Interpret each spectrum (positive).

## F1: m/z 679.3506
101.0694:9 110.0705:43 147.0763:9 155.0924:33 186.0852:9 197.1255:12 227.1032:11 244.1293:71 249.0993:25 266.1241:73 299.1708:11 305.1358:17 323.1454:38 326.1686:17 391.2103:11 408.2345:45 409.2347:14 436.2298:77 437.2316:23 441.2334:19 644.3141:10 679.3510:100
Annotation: C29H47N10O9+; most likely C29H46N10O9 as [M+H]+. No structure assigned. (p = 0.97). Retention time: 2.0 min.
Candidates for C29H46N10O9 [M+H]+, with the chance of each: 46% CC(C)CC(NC(=O)CNC(=O)C(CCC(N)=O)NC(=O)C(N)Cc1cnc[nH]1)C(=O)N1CCCC1C(=O)NC(CCC(N)=O)C(=O)O; 5% CCC(C)C(NC(=O)CNC(=O)C(CCC(N)=O)NC(=O)C(N)Cc1cnc[nH]1)C(=O)N1CCCC1C(=O)NC(CCC(N)=O)C(=O)O (in silico); 49% something else
Fragment ions: 110.0705: C5H8N3+; 147.0763: C5H11N2O3+; 155.0924: C6H11N4O+; 644.3141: C29H42N9O8+ (H2O + NH3 lost); 679.3510: C29H47N10O9+ precursor

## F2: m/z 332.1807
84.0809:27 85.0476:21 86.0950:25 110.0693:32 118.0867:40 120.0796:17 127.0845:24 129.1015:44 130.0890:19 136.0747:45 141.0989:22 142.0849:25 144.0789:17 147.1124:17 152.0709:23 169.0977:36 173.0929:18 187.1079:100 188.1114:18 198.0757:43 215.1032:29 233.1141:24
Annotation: C14H26N3O6+; most likely C14H25N3O6 as [M+H]+. No structure assigned. (p = 0.94). Retention time: 2.1 min.
Candidates for C14H25N3O6 [M+H]+, with the chance of each: 11% Asp-Val-Val, CC(C)C(NC(=O)C(NC(=O)C(N)CC(=O)O)C(C)C)C(=O)O; 89% something else
Fragment ions: 84.0809: C5H10N+; 86.0950: C5H12N+; 118.0867: C5H12NO2+; 120.0796: C8H10N+; 129.1015: C6H13N2O+; 136.0747: C8H10NO+; 142.0849: C7H12NO2+; 147.1124: C6H15N2O2+; 152.0709: C8H10NO2+; 169.0977: C8H13N2O2+; 173.0929: C7H13N2O3+; 187.1079: C8H15N2O3+; 198.0757: C9H12NO4+; 215.1032: C9H15N2O4+; 233.1141: C9H17N2O5+ (C5H9NO lost)

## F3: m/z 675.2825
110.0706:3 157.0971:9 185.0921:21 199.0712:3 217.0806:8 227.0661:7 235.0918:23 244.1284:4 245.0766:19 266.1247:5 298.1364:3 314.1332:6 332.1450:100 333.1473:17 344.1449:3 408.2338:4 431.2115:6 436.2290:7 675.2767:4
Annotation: C27H43N6O14+; most likely C27H42N6O14 as [M+H]+. No structure assigned. (p = 0.97). Retention time: 2.2 min.
Fragment ions: 157.0971: C7H13N2O2+; 185.0921: C8H13N2O3+; 244.1284: C10H18N3O4+; 675.2767: C27H43N6O14+ precursor

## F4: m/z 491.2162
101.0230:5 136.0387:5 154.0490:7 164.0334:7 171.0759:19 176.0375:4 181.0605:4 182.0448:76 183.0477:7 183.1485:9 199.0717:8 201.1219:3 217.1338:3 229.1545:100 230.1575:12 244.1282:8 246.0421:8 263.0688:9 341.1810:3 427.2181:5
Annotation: C20H35N4O8S+; most likely C20H34N4O8S as [M+H]+. No structure assigned. (p = 0.97). Retention time: 2.3 min.
Fragment ions: 101.0230: C4H5O3+; 136.0387: C7H6NO2+; 154.0490: C7H8NO3+; 164.0334: C8H6NO3+; 171.0759: C7H11N2O3+; 182.0448: C8H8NO4+; 183.1485: C10H19N2O+; 199.0717: C8H11N2O4+; 229.1545: C11H21N2O3+; 244.1282: C10H18N3O4+

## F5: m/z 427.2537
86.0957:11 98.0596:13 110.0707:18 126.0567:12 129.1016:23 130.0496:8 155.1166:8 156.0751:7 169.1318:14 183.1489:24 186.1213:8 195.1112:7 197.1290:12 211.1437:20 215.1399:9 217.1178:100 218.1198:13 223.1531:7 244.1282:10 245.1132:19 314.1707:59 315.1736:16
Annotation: C20H35N4O6+; most likely C20H34N4O6 as [M+H]+. No structure assigned. (p = 0.97). Retention time: 2.3 min.
Candidates for C20H34N4O6 [M+H]+, with the chance of each: 7% CCC(C)C(N)C(=O)N1CCCC1C(=O)N1CCCC1C(=O)NC(C(=O)O)C(C)O (in silico); 5% CC(C)CC(N)C(=O)N1CCCC1C(=O)N1CCCC1C(=O)NC(C(=O)O)C(C)O (in silico); 88% something else
Fragment ions: 86.0957: C5H12N+; 98.0596: C5H8NO+; 110.0707: C5H8N3+; 126.0567: C6H8NO2+; 129.1016: C6H13N2O+; 130.0496: C5H8NO3+; 155.1166: C8H15N2O+; 156.0751: C6H10N3O2+; 169.1318: C9H17N2O+; 183.1489: C10H19N2O+; 197.1290: C10H17N2O2+; 211.1437: C11H19N2O2+; 215.1399: C10H19N2O3+; 217.1178: C9H17N2O4+; 244.1282: C10H18N3O4+; 245.1132: C10H17N2O5+; 314.1707: C14H24N3O5+

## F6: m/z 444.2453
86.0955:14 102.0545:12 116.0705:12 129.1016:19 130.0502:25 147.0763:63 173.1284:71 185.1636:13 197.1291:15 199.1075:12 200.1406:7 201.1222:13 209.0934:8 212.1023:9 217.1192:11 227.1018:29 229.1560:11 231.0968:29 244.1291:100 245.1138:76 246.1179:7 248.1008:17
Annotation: C19H34N5O7+; most likely C19H33N5O7 as [M+H]+. No structure assigned. (p = 0.93). Retention time: 2.4 min.
Fragment ions: 86.0955: C5H12N+; 102.0545: C4H8NO2+; 116.0705: C5H10NO2+; 129.1016: C6H13N2O+; 130.0502: C5H8NO3+; 147.0763: C5H11N2O3+; 173.1284: C8H17N2O2+; 197.1291: C10H17N2O2+; 199.1075: C9H15N2O3+; 200.1406: C9H18N3O2+; 209.0934: C10H13N2O3+; 212.1023: C9H14N3O3+; 217.1192: C9H17N2O4+; 227.1018: C10H15N2O4+; 229.1560: C11H21N2O3+; 231.0968: C9H15N2O5+; 244.1291: C10H18N3O4+; 245.1138: C10H17N2O5+; 248.1008: C7H14N5O5+

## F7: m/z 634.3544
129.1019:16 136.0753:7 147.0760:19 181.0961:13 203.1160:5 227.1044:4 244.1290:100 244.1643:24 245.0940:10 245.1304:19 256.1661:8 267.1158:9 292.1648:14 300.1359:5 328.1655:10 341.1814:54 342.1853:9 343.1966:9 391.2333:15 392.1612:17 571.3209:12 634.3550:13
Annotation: C30H48N7O8+; most likely C30H47N7O8 as [M+H]+. No structure assigned. (p = 0.96). Retention time: 2.5 min.
Fragment ions: 129.1019: C6H13N2O+; 136.0753: C8H10NO+; 147.0760: C5H11N2O3+; 181.0961: C9H13N2O2+; 244.1643: C11H22N3O3+; 256.1661: C12H22N3O3+; 392.1612: C17H22N5O6+; 571.3209: C29H43N6O6+ (CH5NO2 lost); 634.3550: C30H48N7O8+ precursor

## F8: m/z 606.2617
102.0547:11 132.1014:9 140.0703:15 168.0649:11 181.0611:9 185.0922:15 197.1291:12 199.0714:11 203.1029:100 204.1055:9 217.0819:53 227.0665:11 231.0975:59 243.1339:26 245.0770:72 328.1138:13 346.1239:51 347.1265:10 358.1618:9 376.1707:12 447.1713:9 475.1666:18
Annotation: C24H40N5O13+; most likely C24H39N5O13 as [M+H]+. No structure assigned. (p = 0.99). Retention time: 2.6 min.
Candidates for C24H39N5O13 [M+H]+, with the chance of each: 6% CCC(C)C(NC(=O)C(CCC(=O)O)NC(=O)C(CC(=O)O)NC(=O)C(CCC(=O)O)NC(=O)C(N)C(C)O)C(=O)O (in silico); 4% CC(C)CC(NC(=O)C(CCC(=O)O)NC(=O)C(CC(=O)O)NC(=O)C(CCC(=O)O)NC(=O)C(N)C(C)O)C(=O)O (in silico); 90% something else
Fragment ions: 102.0547: C4H8NO2+; 132.1014: C6H14NO2+; 140.0703: C7H10NO2+; 168.0649: C8H10NO3+; 181.0611: C8H9N2O3+; 185.0922: C8H13N2O3+; 197.1291: C10H17N2O2+; 199.0714: C8H11N2O4+; 203.1029: C8H15N2O4+; 217.0819: C8H13N2O5+; 227.0665: C9H11N2O5+; 231.0975: C9H15N2O5+; 243.1339: C11H19N2O4+; 245.0770: C9H13N2O6+; 358.1618: C15H24N3O7+

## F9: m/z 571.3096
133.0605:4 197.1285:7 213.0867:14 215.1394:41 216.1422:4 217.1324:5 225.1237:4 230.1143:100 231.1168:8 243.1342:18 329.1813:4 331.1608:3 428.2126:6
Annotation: C25H43N6O9+; most likely C25H42N6O9 as [M+H]+. No structure assigned. (p = 0.99). Retention time: 2.7 min.
Candidates for C25H42N6O9 [M+H]+, with the chance of each: 49% CCC(C)C(NC(=O)C(N)CCC(=O)O)C(=O)NC(C(=O)N1CCCC1C(=O)NC(CC(N)=O)C(=O)O)C(C)C; 51% something else
Fragment ions: 133.0605: C4H9N2O3+; 197.1285: C10H17N2O2+; 215.1394: C10H19N2O3+; 217.1324: C13H17N2O+; 230.1143: C9H16N3O4+; 428.2126: C18H30N5O7+

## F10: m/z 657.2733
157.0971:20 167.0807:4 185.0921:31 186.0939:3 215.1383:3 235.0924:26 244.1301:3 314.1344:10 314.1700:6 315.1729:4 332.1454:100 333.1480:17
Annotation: Ion formula C27H41N6O13+; adduct and structure open. (p = 0.96). Retention time: 2.8 min.
Fragment ions: 157.0971: C7H13N2O2+; 185.0921: C8H13N2O3+

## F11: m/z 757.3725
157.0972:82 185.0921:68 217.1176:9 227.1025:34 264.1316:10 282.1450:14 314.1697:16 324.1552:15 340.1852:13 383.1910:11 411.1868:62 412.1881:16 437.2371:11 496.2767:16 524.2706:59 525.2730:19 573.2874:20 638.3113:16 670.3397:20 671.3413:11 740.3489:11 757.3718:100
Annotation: C32H53N8O13+; most likely C32H52N8O13 as [M+H]+. No structure assigned. (p = 0.96). Retention time: 2.8 min.
Fragment ions: 157.0972: C7H13N2O2+; 185.0921: C8H13N2O3+; 670.3397: C29H48N7O11+ (C3H5NO2 lost); 671.3413: C28H47N8O11+ (C4H6O2 lost); 740.3489: C32H50N7O13+ (NH3 lost); 757.3718: C32H53N8O13+ precursor

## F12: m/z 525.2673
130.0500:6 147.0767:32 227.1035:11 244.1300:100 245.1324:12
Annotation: Ion formula C23H37N6O8+; adduct and structure open. (p = 0.93). Retention time: 2.9 min.
Fragment ions: 130.0500: C5H8NO3+; 147.0767: C5H11N2O3+; 244.1300: C10H18N3O4+

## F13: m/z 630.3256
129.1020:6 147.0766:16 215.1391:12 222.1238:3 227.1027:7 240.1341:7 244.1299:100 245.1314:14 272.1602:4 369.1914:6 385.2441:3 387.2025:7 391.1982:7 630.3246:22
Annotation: C30H44N7O8+; most likely C30H43N7O8 as [M+H]+. No structure assigned. (p = 0.98). Retention time: 2.9 min.
Candidates for C30H43N7O8 [M+H]+, with the chance of each: 23% NCCCCC(NC(=O)C1CCC(=O)N1)C(=O)NC(Cc1ccccc1)C(=O)N1CCCC1C(=O)NC(CCC(N)=O)C(=O)O (in silico); 77% something else
Fragment ions: 129.1020: C6H13N2O+; 147.0766: C5H11N2O3+; 215.1391: C10H19N2O3+; 240.1341: C11H18N3O3+; 630.3246: C30H44N7O8+ precursor

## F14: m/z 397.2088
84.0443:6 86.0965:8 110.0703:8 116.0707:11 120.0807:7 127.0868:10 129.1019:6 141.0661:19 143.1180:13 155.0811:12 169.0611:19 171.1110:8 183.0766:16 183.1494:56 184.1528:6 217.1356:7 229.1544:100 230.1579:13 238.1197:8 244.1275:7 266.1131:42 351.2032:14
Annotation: C18H29N4O6+; most likely C18H28N4O6 as [M+H]+. No structure assigned. Class: Polypeptides. (p = 0.95). Retention time: 3.1 min.
Candidates for C18H28N4O6 [M+H]+, with the chance of each: 12% CCC(C)C(NC(=O)C1CCCN1C(=O)CNC(=O)C1CCC(=O)N1)C(=O)O (in silico); 6% CC(C)CC(NC(=O)C1CCCN1C(=O)CNC(=O)C1CCC(=O)N1)C(=O)O (in silico); 82% something else
Fragment ions: 84.0443: C4H6NO+; 86.0965: C5H12N+; 110.0703: C5H8N3+; 116.0707: C5H10NO2+; 120.0807: C8H10N+; 127.0868: C6H11N2O+; 129.1019: C6H13N2O+; 141.0661: C6H9N2O2+; 143.1180: C7H15N2O+; 155.0811: C7H11N2O2+; 169.0611: C7H9N2O3+; 171.1110: C8H15N2O2+; 183.0766: C8H11N2O3+; 183.1494: C10H19N2O+; 217.1356: C13H17N2O+; 229.1544: C11H21N2O3+; 238.1197: C11H16N3O3+; 244.1275: C10H18N3O4+; 266.1131: C12H16N3O4+; 351.2032: C17H27N4O4+ (CH2O2 lost)

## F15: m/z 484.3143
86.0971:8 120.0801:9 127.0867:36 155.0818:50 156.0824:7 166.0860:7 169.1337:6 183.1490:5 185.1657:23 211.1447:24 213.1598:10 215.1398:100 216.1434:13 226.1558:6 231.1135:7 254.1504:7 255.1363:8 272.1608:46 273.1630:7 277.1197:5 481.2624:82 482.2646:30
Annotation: C23H42N5O6+; most likely C23H41N5O6 as [M+H]+. No structure assigned. (p = 0.92). Retention time: 3.2 min.
Candidates for C23H41N5O6 [M+H]+, with the chance of each: 30% CC(C)CC(NC(=O)C(N)C(C)C)C(=O)NCC(=O)N1CCCC1C(=O)NC(C(=O)O)C(C)C; 6% CCC(C)C(NC(=O)C(N)C(C)C)C(=O)NCC(=O)N1CCCC1C(=O)NC(C(=O)O)C(C)C (in silico); 3% CCC(C)C(N)C(=O)NC(C(=O)NCC(=O)N1CCCC1C(=O)NC(C(=O)O)C(C)C)C(C)C (in silico); 61% something else
Fragment ions: 86.0971: C5H12N+; 120.0801: C8H10N+; 127.0867: C6H11N2O+; 155.0818: C7H11N2O2+; 166.0860: C9H12NO2+; 169.1337: C9H17N2O+; 183.1490: C10H19N2O+; 185.1657: C10H21N2O+; 211.1447: C11H19N2O2+; 213.1598: C11H21N2O2+; 215.1398: C10H19N2O3+; 226.1558: C11H20N3O2+; 231.1135: C13H15N2O2+; 254.1504: C12H20N3O3+; 272.1608: C12H22N3O4+

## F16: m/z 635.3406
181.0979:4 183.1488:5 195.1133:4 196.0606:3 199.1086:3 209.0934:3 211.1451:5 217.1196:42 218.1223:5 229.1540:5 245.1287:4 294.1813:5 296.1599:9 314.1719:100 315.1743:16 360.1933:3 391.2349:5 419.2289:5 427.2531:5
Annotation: C30H47N6O9+; most likely C30H46N6O9 as [M+H]+. No structure assigned. (p = 0.91). Retention time: 3.2 min.
Candidates for C30H46N6O9 [M+H]+, with the chance of each: 13% CC(C)CC(NC(=O)C1CCCN1C(=O)C1CCC(=O)N1)C(=O)N1CCCC1C(=O)N1CCCC1C(=O)NC(C(=O)O)C(C)O (in silico); 3% CCC(C)C(NC(=O)C1CCCN1C(=O)C1CCC(=O)N1)C(=O)N1CCCC1C(=O)N1CCCC1C(=O)NC(C(=O)O)C(C)O (in silico); 84% something else
Fragment ions: 183.1488: C10H19N2O+; 195.1133: C10H15N2O2+; 211.1451: C11H19N2O2+; 229.1540: C11H21N2O3+; 245.1287: C14H17N2O2+; 294.1813: C15H24N3O3+

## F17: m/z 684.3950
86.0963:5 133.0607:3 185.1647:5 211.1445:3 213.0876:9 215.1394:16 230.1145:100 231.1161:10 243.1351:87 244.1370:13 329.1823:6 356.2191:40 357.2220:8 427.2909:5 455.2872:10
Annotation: C31H54N7O10+; most likely C31H53N7O10 as [M+H]+. No structure assigned. (p = 0.94). Retention time: 3.3 min.
Fragment ions: 86.0963: C5H12N+; 185.1647: C10H21N2O+; 215.1394: C10H19N2O3+

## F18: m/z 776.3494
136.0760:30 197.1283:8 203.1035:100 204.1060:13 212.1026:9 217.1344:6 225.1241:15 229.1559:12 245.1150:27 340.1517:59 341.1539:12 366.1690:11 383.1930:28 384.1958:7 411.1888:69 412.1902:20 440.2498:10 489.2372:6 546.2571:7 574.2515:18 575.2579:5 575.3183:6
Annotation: C35H50N7O13+; most likely C35H49N7O13 as [M+H]+. No structure assigned. (p = 0.93). Retention time: 3.4 min.
Candidates for C35H49N7O13 [M+H]+, with the chance of each: 10% CC(C)CC(NC(=O)C1CCC(=O)N1)C(=O)NC(CC(=O)O)C(=O)NC(C)C(=O)NC(Cc1ccc(O)cc1)C(=O)N1CCCC1C(=O)NC(CO)C(=O)O (in silico); 90% something else
Fragment ions: 136.0760: C8H10NO+; 197.1283: C10H17N2O2+; 212.1026: C9H14N3O3+; 217.1344: C13H17N2O+; 225.1241: C11H17N2O3+; 229.1559: C11H21N2O3+

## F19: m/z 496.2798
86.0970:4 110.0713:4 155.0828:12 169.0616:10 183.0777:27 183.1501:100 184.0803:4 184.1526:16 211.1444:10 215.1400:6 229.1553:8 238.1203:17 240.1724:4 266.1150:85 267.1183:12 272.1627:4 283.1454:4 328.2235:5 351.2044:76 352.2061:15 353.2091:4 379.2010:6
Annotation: C23H38N5O7+; most likely C23H37N5O7 as [M+H]+. No structure assigned. Class: Polypeptides. (p = 0.98). Retention time: 3.4 min.
Candidates for C23H37N5O7 [M+H]+, with the chance of each: 15% CCC(C)C(NC(=O)C1CCCN1C(=O)CNC(=O)C1CCC(=O)N1)C(=O)NC(C(=O)O)C(C)C (in silico); 4% CC(C)CC(NC(=O)C1CCCN1C(=O)CNC(=O)C1CCC(=O)N1)C(=O)NC(C(=O)O)C(C)C (in silico); 81% something else
Fragment ions: 86.0970: C5H12N+; 155.0828: C7H11N2O2+; 169.0616: C7H9N2O3+; 183.0777: C8H11N2O3+; 183.1501: C10H19N2O+; 211.1444: C11H19N2O2+; 215.1400: C10H19N2O3+; 229.1553: C11H21N2O3+

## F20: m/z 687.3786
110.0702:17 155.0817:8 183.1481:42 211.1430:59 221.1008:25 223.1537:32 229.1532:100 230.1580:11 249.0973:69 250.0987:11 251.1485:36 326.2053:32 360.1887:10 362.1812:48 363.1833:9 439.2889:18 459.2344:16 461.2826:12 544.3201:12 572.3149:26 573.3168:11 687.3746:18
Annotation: C33H51N8O8+; most likely C33H50N8O8 as [M+H]+. No structure assigned. (p = 0.98). Retention time: 3.7 min.
Fragment ions: 110.0702: C5H8N3+; 155.0817: C7H11N2O2+; 544.3201: C27H42N7O5+

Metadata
Source given for the study: environmental samples
MS platform: maXis
Preparation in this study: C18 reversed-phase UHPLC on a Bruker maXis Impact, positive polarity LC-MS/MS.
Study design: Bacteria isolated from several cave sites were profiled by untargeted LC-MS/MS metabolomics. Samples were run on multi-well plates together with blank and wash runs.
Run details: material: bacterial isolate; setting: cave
Study: Cave Bacteria Metabolic Profiling
Accession: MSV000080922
